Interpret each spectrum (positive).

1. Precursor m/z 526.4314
89.0597 100
133.0859 68
327.2016 38 C14H31O8+ (C13H29N lost)
177.1122 18
221.1376 5
339.7843 3
465.6776 3
Interpretation: C27H60NO8+; most likely C27H56O8 as [M+NH4]+. No structure assigned. Confidence 0.99. Retention time: 6.1 min.
Candidates for C27H56O8 [M+NH4]+, with the chance of each: CCCCCCCCCCCCCOCCOCCOCCOCCOCCOCCOCCO, p=0.19; CCCCCCCCCCCC(C)OCCOCCOCCOCCOCCOCCOCCO (in silico), p=0.10; not listed, p=0.71

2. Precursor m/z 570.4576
89.0597 100 C4H9O2+
133.0858 74 C6H13O3+
371.2277 31 C16H35O9+ (C13H29N lost)
177.1122 27 C8H17O4+
221.1386 4
87.0440 3
283.1735 3
327.2013 3
Interpretation: C29H64NO9+; most likely C29H60O9 as [M+NH4]+. No structure assigned. Confidence 0.96. Retention time: 6.1 min.
Candidates for C29H60O9 [M+NH4]+, with the chance of each: CCCCCCCCCCCC(C)OCCOCCOCCOCCOCCOCCOCCOCCO, p=0.26; CCCCCCCCCCCCCOCCOCCOCCOCCOCCOCCOCCOCCO, p=0.14; CCCCCCCCCCC(CC)OCCOCCOCCOCCOCCOCCOCCOCCO (in silico), p=0.04; CCCCCCC(CCCCCC)OCCOCCOCCOCCOCCOCCOCCOCCO (in silico), p=0.03; not listed, p=0.53

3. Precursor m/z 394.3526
195.1224 100 C8H19O5+ (C13H29N lost)
89.0597 94
133.0857 51
151.0966 11 C6H15O4+
107.0703 9 C4H11O3+
177.1117 8
85.1013 5 C6H13+
268.9483 3
309.0257 3
204.8425 3
Interpretation: C21H48NO5+; most likely C21H44O5 as [M+NH4]+. No structure assigned. Confidence 0.98. Retention time: 6.2 min.
Candidates for C21H44O5 [M+NH4]+, with the chance of each: 2-[2-[2-(2-tridecoxyethoxy)ethoxy]ethoxy]ethanol, CCCCCCCCCCCCCOCCOCCOCCOCCO, p=0.13; 2-[2-[2-(2-tridecan-7-yloxyethoxy)ethoxy]ethoxy]ethanol, CCCCCCC(CCCCCC)OCCOCCOCCOCCO, p=0.06; CCCCCCCCCCCC(C)OCCOCCOCCOCCO (in silico), p=0.04; not listed, p=0.77

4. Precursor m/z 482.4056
89.0597 100
133.0859 55
465.3791 14 C25H53O7+ (NH3 lost)
283.1754 13 C12H27O7+ (C13H29N lost)
177.1120 12
85.1013 11 C6H13+
282.9231 5
113.1331 5 C8H17+
97.1014 5 C7H13+
125.8935 5
Interpretation: C25H56NO7+; most likely C25H52O7 as [M+NH4]+. No structure assigned. Confidence 0.97. Retention time: 6.3 min.
Candidates for C25H52O7 [M+NH4]+, with the chance of each: CCCCCCCCCCCCCOCCOCCOCCOCCOCCOCCO, p=0.30; CC(C)CCCCCCCCCCOCCOCCOCCOCCOCCOCCO, p=0.09; not listed, p=0.61

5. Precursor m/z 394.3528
89.0597 100
251.0464 78
133.0860 43
195.1226 40 C8H19O5+ (C13H29N lost)
377.3259 37 C21H45O5+ (NH3 lost)
85.1013 18 C6H13+
177.1123 9
107.0702 6 C4H11O3+
151.0966 6 C6H15O4+
382.1978 4
193.9112 4
98.0984 3
Interpretation: C21H48NO5+; most likely C21H44O5 as [M+NH4]+. No structure assigned. Confidence 0.91. Retention time: 6.4 min.
Candidates for C21H44O5 [M+NH4]+, with the chance of each: 2-[2-[2-(2-tridecoxyethoxy)ethoxy]ethoxy]ethanol, CCCCCCCCCCCCCOCCOCCOCCOCCO, p=0.13; 2-[2-[2-(2-tridecan-7-yloxyethoxy)ethoxy]ethoxy]ethanol, CCCCCCC(CCCCCC)OCCOCCOCCOCCO, p=0.06; CCCCCCCCCCCC(C)OCCOCCOCCOCCO (in silico), p=0.04; not listed, p=0.77

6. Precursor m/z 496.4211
89.0597 100
133.0858 61
283.1750 49 C12H27O7+
177.1121 16
195.1232 6 C8H19O5+
283.1458 4
239.1486 4
85.1009 2
446.5066 2
Interpretation: C26H58NO7+; most likely C26H54O7 as [M+NH4]+. No structure assigned. Confidence 0.92. Retention time: 6.7 min.
Candidates for C26H54O7 [M+NH4]+, with the chance of each: 3,6,9,12,15,18-Hexaoxadotriacontan-1-ol, CCCCCCCCCCCCCCOCCOCCOCCOCCOCCOCCO, p=0.30; CCCCCCCCCCCCC(C)OCCOCCOCCOCCOCCOCCO (in silico), p=0.07; not listed, p=0.63

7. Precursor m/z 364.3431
151.0965 100 C6H15O4+
89.0597 79
133.0858 13
107.0700 5 C4H11O3+
179.0920 3
Interpretation: C20H46NO4+; most likely C20H42O4 as [M+NH4]+. No structure assigned. Confidence 0.95. Retention time: 6.8 min.
Candidates for C20H42O4 [M+NH4]+, with the chance of each: 2-[2-(2-tetradecoxyethoxy)ethoxy]ethanol, CCCCCCCCCCCCCCOCCOCCOCCO, p=0.59; not listed, p=0.41

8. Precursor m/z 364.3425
151.0965 100 C6H15O4+
89.0597 80
133.0859 14
107.0702 4
Interpretation: C20H46NO4+; most likely C20H42O4 as [M+NH4]+. No structure assigned. Class: Organooxygen compounds. Confidence 0.96. Retention time: 6.9 min.
Candidates for C20H42O4 [M+NH4]+, with the chance of each: 2-[2-(2-tetradecoxyethoxy)ethoxy]ethanol, CCCCCCCCCCCCCCOCCOCCOCCO, p=0.59; not listed, p=0.41

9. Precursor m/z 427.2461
427.2453 100 precursor
315.1201 27 C16H20NaO5+ (C8H16 lost)
167.1046 11 C8H16NaO2+
318.7617 3
161.1843 2
Interpretation: Ion formula C24H36NaO5+; adduct and structure open. Confidence 0.97. Retention time: 7.2 min.

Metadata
MS platform: Q Exactive
Sample metadata: run type: blank; method: C18 reverse phase, positive ESI, Q Exactive
Dataset: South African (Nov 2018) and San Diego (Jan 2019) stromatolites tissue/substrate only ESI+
